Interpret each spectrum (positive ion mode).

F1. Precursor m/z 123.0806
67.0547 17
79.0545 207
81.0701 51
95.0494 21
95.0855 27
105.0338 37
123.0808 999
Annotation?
C8H11O+; most likely C8H10O as [M+H]+. No structure assigned. Observed at 4.0 min.
Fragment ions: 67.0547: C5H7+ loss of C3H4O; 79.0545: C6H7+ loss of C2H4O; 81.0701: C6H9+ loss of C2H2O; 95.0494: C6H7O+ loss of C2H4; 95.0855: C7H11+ loss of CO
Chance of each structure for C8H10O [M+H]+: 4% 4-Ethylphenol, CCc1ccc(O)cc1; 4% 1-Phenylethanol, CC(O)c1ccccc1; 4% 2-Ethylphenol, CCc1ccccc1O; 3% 2-Methylbenzyl alcohol, Cc1ccccc1CO; 85% not listed

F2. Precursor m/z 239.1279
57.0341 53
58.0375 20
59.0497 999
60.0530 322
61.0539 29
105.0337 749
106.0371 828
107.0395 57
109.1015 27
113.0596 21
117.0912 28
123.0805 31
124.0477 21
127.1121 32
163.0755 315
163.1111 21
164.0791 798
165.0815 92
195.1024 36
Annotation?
C13H19O4+; most likely C13H18O4 as [M+H]+. No structure assigned. Likely class: Benzene and substituted derivatives. Observed at 4.0 min.
Fragment ions: 57.0341: C3H5O+; 59.0497: C3H7O+; 105.0337: C7H5O+; 163.0755: C10H11O2+ loss of C3H8O2

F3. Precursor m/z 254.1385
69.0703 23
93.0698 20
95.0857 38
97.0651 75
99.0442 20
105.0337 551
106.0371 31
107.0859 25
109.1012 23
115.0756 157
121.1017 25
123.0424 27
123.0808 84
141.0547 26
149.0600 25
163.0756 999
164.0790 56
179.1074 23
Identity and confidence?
C13H20NO4+; most likely C13H16O4 as [M+NH4]+. No structure assigned. Likely class: Benzene and substituted derivatives. Observed at 4.1 min.
Fragment ions: 97.0651: C6H9O+; 105.0337: C7H5O+; 115.0756: C6H11O2+; 163.0756: C10H11O2+ loss of C3H9NO2

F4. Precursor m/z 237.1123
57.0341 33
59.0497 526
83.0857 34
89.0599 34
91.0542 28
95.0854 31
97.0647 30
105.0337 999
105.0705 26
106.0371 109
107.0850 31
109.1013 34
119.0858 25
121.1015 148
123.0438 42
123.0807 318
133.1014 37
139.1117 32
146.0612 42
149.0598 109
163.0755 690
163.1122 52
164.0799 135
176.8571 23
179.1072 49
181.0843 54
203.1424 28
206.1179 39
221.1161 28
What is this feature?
C13H17O4+; most likely C13H16O4 as [M+H]+. No structure assigned. Likely class: Benzene and substituted derivatives. Observed at 4.1 min.
Fragment ions: 59.0497: C3H7O+; 105.0337: C7H5O+; 121.1015: C9H13+; 123.0438: C7H7O2+; 149.0598: C9H9O2+ loss of C4H8O2; 163.0755: C10H11O2+ loss of C3H6O2; 163.1122: C11H15O+ loss of C2H2O3; 179.1072: C11H15O2+ loss of C2H2O2

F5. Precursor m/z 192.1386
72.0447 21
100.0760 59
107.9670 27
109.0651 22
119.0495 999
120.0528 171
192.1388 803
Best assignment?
Composition C12H18NO+; not identified further. Likely class: Benzene and substituted derivatives. Observed at 4.1 min.
Fragment ions: 100.0760: C5H10NO+ loss of C7H8; 119.0495: C8H7O+ loss of C4H11N; 192.1388: C12H18NO+ (precursor)

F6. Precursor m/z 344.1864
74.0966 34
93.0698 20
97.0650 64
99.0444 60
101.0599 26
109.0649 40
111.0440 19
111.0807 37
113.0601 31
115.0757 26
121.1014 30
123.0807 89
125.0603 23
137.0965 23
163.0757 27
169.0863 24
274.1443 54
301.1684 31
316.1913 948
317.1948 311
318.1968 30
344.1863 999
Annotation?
Composition C20H26NO4+; not identified further. Observed at 4.2 min.
Fragment ions: 97.0650: C6H9O+; 99.0444: C5H7O2+; 109.0649: C7H9O+; 274.1443: C16H20NO3+ loss of C4H6O; 316.1913: C19H26NO3+ loss of CO; 344.1863: C20H26NO4+ (precursor)

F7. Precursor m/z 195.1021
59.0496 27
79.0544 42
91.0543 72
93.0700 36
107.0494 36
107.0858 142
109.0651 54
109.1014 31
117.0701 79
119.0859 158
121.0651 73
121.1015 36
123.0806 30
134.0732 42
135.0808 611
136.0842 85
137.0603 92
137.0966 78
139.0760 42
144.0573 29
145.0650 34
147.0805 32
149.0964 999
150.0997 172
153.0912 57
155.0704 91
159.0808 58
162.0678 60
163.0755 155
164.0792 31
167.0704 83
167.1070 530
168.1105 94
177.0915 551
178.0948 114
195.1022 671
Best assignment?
C11H15O3+; most likely C11H14O3 as [M+H]+. No structure assigned. Observed at 4.2 min.
Fragment ions: 79.0544: C6H7+; 91.0543: C7H7+; 107.0858: C8H11+ loss of C3H4O3; 109.0651: C7H9O+ loss of C4H6O2; 117.0701: C9H9+ loss of C2H6O3; 119.0859: C9H11+ loss of C2H4O3; 121.0651: C8H9O+ loss of C3H6O2; 135.0808: C9H11O+ loss of C2H4O2; 137.0603: C8H9O2+ loss of C3H6O; 137.0966: C9H13O+ loss of C2H2O2; 139.0760: C8H11O2+ loss of C3H4O; 149.0964: C10H13O+ loss of CH2O2; 153.0912: C9H13O2+ loss of C2H2O; 155.0704: C8H11O3+ loss of C3H4; 159.0808: C11H11O+ loss of 2 H2O; 163.0755: C10H11O2+ loss of CH4O; 167.0704: C9H11O3+ loss of C2H4; 167.1070: C10H15O2+ loss of CO; 177.0915: C11H13O2+ loss of H2O; 195.1022: C11H15O3+ (precursor)

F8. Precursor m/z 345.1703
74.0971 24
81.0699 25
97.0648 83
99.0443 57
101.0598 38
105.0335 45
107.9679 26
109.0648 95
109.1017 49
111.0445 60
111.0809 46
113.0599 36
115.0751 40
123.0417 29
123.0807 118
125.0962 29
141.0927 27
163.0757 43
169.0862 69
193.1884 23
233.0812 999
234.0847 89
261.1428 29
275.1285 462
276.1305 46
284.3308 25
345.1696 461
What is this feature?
Composition C20H25O5+; not identified further. Observed at 4.2 min.
Fragment ions: 97.0648: C6H9O+; 99.0443: C5H7O2+; 105.0335: C7H5O+; 109.0648: C7H9O+; 109.1017: C8H13+; 111.0445: C6H7O2+; 111.0809: C7H11O+; 115.0751: C6H11O2+; 163.0757: C10H11O2+; 169.0862: C9H13O3+; 233.0812: C13H13O4+; 275.1285: C16H19O4+ loss of C4H6O; 345.1696: C20H25O5+ (precursor)

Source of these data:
Organism or sample type: Homo sapiens
Mass spectrometer: Q Exactive
Preparation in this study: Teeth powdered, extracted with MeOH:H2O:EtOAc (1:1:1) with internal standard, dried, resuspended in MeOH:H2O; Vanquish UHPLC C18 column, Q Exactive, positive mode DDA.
Material: tooth crown (enamel and dentin)
Method: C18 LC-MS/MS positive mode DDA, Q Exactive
Treatment: peroxymonosulfate bleaching
Study: phase 3 300 human teeth samples
Keywords: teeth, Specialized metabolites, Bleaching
